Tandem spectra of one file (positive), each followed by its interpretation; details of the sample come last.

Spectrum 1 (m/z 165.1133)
[165.114,100] C8H13N4+ (precursor)
[148.087,70] C8H10N3+
[147.092,7]
[125.082,13] C5H9N4+
[125.071,6]
[124.087,43] C6H10N3+
[123.092,9] C7H11N2+
[107.060,5] C6H7N2+
[83.060,76] C4H7N2+
[66.034,5] C4H4N+
Call: The ion is C8H13N4+. It comes off at 5.8 min.

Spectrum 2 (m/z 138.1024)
[138.102,100] C7H12N3+ (precursor)
[121.076,4] C7H9N2+
[98.071,1] C4H8N3+
[98.060,1]
[97.076,7] C5H9N2+
[96.081,2] C6H10N+
[80.050,2] C5H6N+
[72.937,2]
[57.045,3] C2H5N2+
[56.050,3] C3H6N+
Call: The ion is C7H12N3+. It comes off at 5.8 min.

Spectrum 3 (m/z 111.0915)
[111.092,100] C6H11N2+ (precursor)
[83.060,2] C4H7N2+
[70.065,19] C4H8N+
[69.045,2] C3H5N2+
Call: The ion is C6H11N2+. It comes off at 5.8 min.

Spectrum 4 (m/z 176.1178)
[176.118,100] C10H14N3+ (precursor)
[160.087,4] C9H10N3+
[159.092,4] C10H11N2+
[159.066,5]
[158.071,3]
[148.087,7] C8H10N3+
[136.087,6] C7H10N3+
[135.091,6] C8H11N2+
[135.066,4]
[134.071,5] C7H8N3+
Call: The ion is C10H14N3+. It comes off at 5.9 min.

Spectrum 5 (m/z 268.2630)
[268.263,100] C17H34NO+ (precursor)
[226.253,56] C15H32N+
[111.117,14] C8H15+
[97.101,21] C7H13+
[83.086,35] C6H11+
[71.086,12] C5H11+
[69.070,36] C5H9+
[60.045,23] C2H6NO+
[57.070,21] C4H9+
[55.055,6] C4H7+
Call: Ion formula probably C17H34NO+. It comes off at 5.9 min.

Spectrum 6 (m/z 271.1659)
[271.166,100] C14H19N6+ (precursor)
[254.248,21]
[254.140,10] C14H16N5+
[240.233,9]
[230.140,33] C12H16N5+
[213.112,5]
[189.113,23] C10H13N4+
[172.087,6] C10H10N3+
[148.087,27] C8H10N3+
[124.087,47] C6H10N3+
Call: The ion is C14H19N6+. This ion alone may not settle the call. It comes off at 5.9 min.

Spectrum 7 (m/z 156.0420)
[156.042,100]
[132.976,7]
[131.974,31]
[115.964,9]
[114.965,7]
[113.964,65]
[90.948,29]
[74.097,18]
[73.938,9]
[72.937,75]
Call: Not annotated. It comes off at 8.7 min.

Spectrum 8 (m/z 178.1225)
[178.121,100] C11H16NO+ (precursor)
[119.049,74] C8H7O+
[91.054,9] C7H7+
[59.073,5]
[58.066,30] C3H8N+
Call: The ion is C11H16NO+. Class: Benzene and substituted derivatives. It comes off at 9.8 min.
Ranked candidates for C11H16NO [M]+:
  (3-formylphenyl)methyl-trimethylazanium, C[N+](C)(C)Cc1cccc(C=O)c1 (18%)
  (2-formylphenyl)methyl-trimethylazanium, C[N+](C)(C)Cc1ccccc1C=O (18%)
  trimethyl(phenacyl)azanium, C[N+](C)(C)CC(=O)c1ccccc1 (16%)
  (4-formylphenyl)methyl-trimethylazanium, C[N+](C)(C)Cc1ccc(C=O)cc1 (4%)
  other (44%)

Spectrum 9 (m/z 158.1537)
[158.154,100] C9H20NO+ (precursor)
[135.970,6]
[117.959,15]
[102.091,48] C5H12NO+
[94.943,3]
[76.933,5]
[57.070,11] C4H9+
Call: C9H20NO+; most likely C9H19NO as [M+H]+. No structure assigned. It comes off at 10.3 min.

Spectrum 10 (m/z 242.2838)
[242.284,100] C16H36N+ (precursor)
[158.830,4]
[130.159,4] C8H20N+
[78.955,3]
[75.893,4]
[71.086,17] C5H11+
[57.070,15] C4H9+
Call: The ion is C16H36N+. Class: Organonitrogen compounds. It comes off at 10.3 min.

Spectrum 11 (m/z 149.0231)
[149.023,100] C8H5O3+ (precursor)
[130.029,5]
[121.028,28] C7H5O2+
[116.972,1]
[107.061,2]
[105.033,8] C7H5O+
[93.033,2] C6H5O+
[91.054,2]
[90.903,2]
[65.039,6] C5H5+
Call: The ion is C8H5O3+. It comes off at 10.4 min.

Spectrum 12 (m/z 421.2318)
[421.232,100] C18H39NaO7P+ (precursor)
[321.143,31] C12H27NaO6P+
[221.055,12] C6H15NaO5P+
[203.044,8] C6H13NaO4P+
[146.982,41] C2H5NaO4P+
[141.088,3] C6H14NaO2+
Call: C18H39NaO7P+; most likely C18H39O7P as [M+Na]+. No structure assigned. Class: Organic phosphoric acids and derivatives. It comes off at 10.6 min.

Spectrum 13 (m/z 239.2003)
[239.200,98] C15H27O2+ (precursor)
[221.191,20] C15H25O+
[139.112,37] C9H15O+
[127.075,39] C7H11O2+
[101.096,24] C6H13O+
[99.044,100] C5H7O2+
[97.065,35] C6H9O+
[95.086,25] C7H11+
[85.028,34] C4H5O2+
[69.070,31] C5H9+
Call: The ion is C15H27O2+. It comes off at 10.6 min.

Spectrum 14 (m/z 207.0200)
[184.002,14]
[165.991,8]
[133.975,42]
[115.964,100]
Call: Unassigned. It comes off at 13.2 min.

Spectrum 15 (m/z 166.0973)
[166.097,100] C8H12N3O+ (precursor)
[149.071,77] C8H9N2O+
[142.967,13]
[133.974,9]
[125.071,15] C6H9N2O+
[124.087,79] C6H10N3+
[116.972,18]
[115.964,30]
[108.044,10] C6H6NO+
[102.956,12]
Call: The ion is C8H12N3O+. It comes off at 13.7 min.

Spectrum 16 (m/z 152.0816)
[152.082,100] C7H10N3O+ (precursor)
[135.055,14] C7H7N2O+
[125.071,6] C6H9N2O+
[124.087,26] C6H10N3+
[123.092,5]
[112.063,12]
[111.055,14] C5H7N2O+
[110.071,76] C5H8N3+
[88.004,10]
[83.060,23] C4H7N2+
Call: The ion is C7H10N3O+. It comes off at 13.7 min.

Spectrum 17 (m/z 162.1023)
[162.102,100] C9H12N3+ (precursor)
[135.092,5] C8H11N2+
[135.054,1]
[134.071,2] C7H8N3+
[122.084,26] C7H10N2+•
[122.071,6] C6H8N3+
[121.076,2] C7H9N2+
[119.060,8] C7H7N2+
[110.071,10] C5H8N3+
[78.955,1]
Call: The ion is C9H12N3+. It comes off at 13.7 min.

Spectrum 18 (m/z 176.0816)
[176.081,100] C9H10N3O+ (precursor)
[158.071,4] C9H8N3+
[149.107,3]
[148.086,11] C8H10N3+
[136.099,9]
[135.091,7]
[135.055,3] C7H7N2O+
[134.071,15] C7H8N3+
[133.076,4] C8H9N2+
[107.060,9] C6H7N2+
Call: The ion is C9H10N3O+. It comes off at 13.7 min.

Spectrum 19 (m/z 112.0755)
[112.076,100] C6H10NO+ (precursor)
[96.044,4] C5H6NO+
[84.044,5] C4H6NO+
[83.060,20]
[71.049,4] C4H7O+
[71.032,4]
[70.065,18] C4H8N+
[70.040,11]
[70.029,39] C3H4NO+
[69.045,9]
Call: C6H10NO+; most likely C6H9NO as [M+H]+. No structure assigned. It comes off at 13.7 min.
Ranked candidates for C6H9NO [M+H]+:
  N-Vinyl-2-pyrrolidone, C=CN1CCCC1=O (4%)
  2-methyl-3,5-dihydro-2H-pyridin-4-one, CC1CC(=O)CC=N1 (4%)
  Cc1nc(C)c(C)o1 (4%)
  4-[(E)-prop-1-enyl]azetidin-2-one, CC=CC1CC(=O)N1 (3%)
  other (85%)

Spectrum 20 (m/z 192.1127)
[192.112,100] C10H14N3O+ (precursor)
[176.083,10] C9H10N3O+
[175.086,14] C10H11N2O+
[164.118,14] C9H14N3+
[151.086,33] C8H11N2O+
[150.103,65] C8H12N3+
[150.066,14] C7H8N3O+
[147.092,11] C9H11N2+
[133.076,11] C8H9N2+
[109.076,11] C6H9N2+
Call: The ion is C10H14N3O+. It comes off at 13.8 min.

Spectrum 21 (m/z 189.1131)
[189.114,100] C10H13N4+ (precursor)
[173.083,3] C9H9N4+
[172.087,47] C10H10N3+
[149.082,3] C7H9N4+
[149.071,4]
[148.087,27] C8H10N3+
[147.092,3] C9H11N2+
[107.060,11] C6H7N2+
Call: The ion is C10H13N4+. It comes off at 13.8 min.

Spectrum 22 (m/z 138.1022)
[138.102,100] C7H12N3+ (precursor)
[121.076,6] C7H9N2+
[98.071,3] C4H8N3+
[98.060,2]
[97.076,9] C5H9N2+
[96.081,2] C6H10N+
[96.055,2] C4H6N3+
[72.937,2]
[57.045,5] C2H5N2+
[56.050,4] C3H6N+
Call: The ion is C7H12N3+. It comes off at 13.8 min.

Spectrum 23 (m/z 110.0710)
[110.071,100] C5H8N3+ (precursor)
[96.009,1]
[93.045,5] C5H5N2+
[87.004,5]
[83.060,4] C4H7N2+
[82.065,1]
[70.065,9] C4H8N+
[70.029,1]
[69.045,11] C3H5N2+
[68.050,2] C4H6N+
Call: The ion is C5H8N3+. It comes off at 13.8 min.

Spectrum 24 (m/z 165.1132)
[165.114,100] C8H13N4+ (precursor)
[148.087,69] C8H10N3+
[147.091,7]
[125.082,13] C5H9N4+
[125.071,5]
[124.087,42] C6H10N3+
[123.092,8] C7H11N2+
[107.060,5] C6H7N2+
[83.060,76] C4H7N2+
[66.034,5] C4H4N+
Call: The ion is C8H13N4+. It comes off at 13.8 min.

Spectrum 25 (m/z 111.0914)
[111.091,100] C6H11N2+ (precursor)
[83.060,1] C4H7N2+
[70.065,18] C4H8N+
[69.045,2] C3H5N2+
Call: The ion is C6H11N2+. It comes off at 13.8 min.

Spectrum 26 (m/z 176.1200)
[176.118,100] C10H14N3+ (precursor)
[159.092,3] C10H11N2+
[158.071,3]
[148.087,6] C8H10N3+
[137.094,3] C7H11N3+•
[136.099,4] C8H12N2+•
[136.087,7] C7H10N3+
[135.092,6] C8H11N2+
[135.066,3]
[134.071,5] C7H8N3+
Call: The ion is C10H14N3+. It comes off at 13.8 min.

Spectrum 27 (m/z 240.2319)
[240.232,100] C15H30NO+ (precursor)
[198.221,57] C13H28N+
[125.132,9] C9H17+
[111.117,16] C8H15+
[97.101,22] C7H13+
[83.086,27] C6H11+
[69.070,41] C5H9+
[60.045,20] C2H6NO+
[57.070,10] C4H9+
[55.055,12] C4H7+
Call: Level 3: related to the [M+H-H2O]+ ion of N-(10-hydroxy-10-methylundecyl)acetamide, CC(=O)NCCCCCCCCCC(C)(C)O, with +CH2 (+14.0157 Da). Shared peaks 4, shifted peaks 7. Ion formula C15H30NO+. Probably one more CH2 (methylated form or homolog); the site is not known. The link is tentative. It comes off at 13.9 min.

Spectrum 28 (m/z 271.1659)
[271.166,100] C14H19N6+ (precursor)
[254.140,13] C14H16N5+
[240.232,10]
[230.140,19] C12H16N5+
[213.114,6] C12H13N4+
[189.113,20] C10H13N4+
[172.086,6] C10H10N3+
[148.087,32] C8H10N3+
[124.087,30] C6H10N3+
[107.060,2] C6H7N2+
Call: Ion formula probably C14H19N6+. It comes off at 13.9 min.

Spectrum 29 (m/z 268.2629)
[268.263,100] C17H34NO+ (precursor)
[226.253,51] C15H32N+
[111.117,17] C8H15+
[97.101,26] C7H13+
[83.086,42] C6H11+
[71.086,11] C5H11+
[69.070,38] C5H9+
[60.045,28] C2H6NO+
[57.070,17] C4H9+
[55.055,12] C4H7+
Call: Ion formula probably C17H34NO+. It comes off at 13.9 min.

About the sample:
Acquired on: Q Exactive
Sample: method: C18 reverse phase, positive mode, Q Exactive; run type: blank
Title: ONR Primary - Stool
Repository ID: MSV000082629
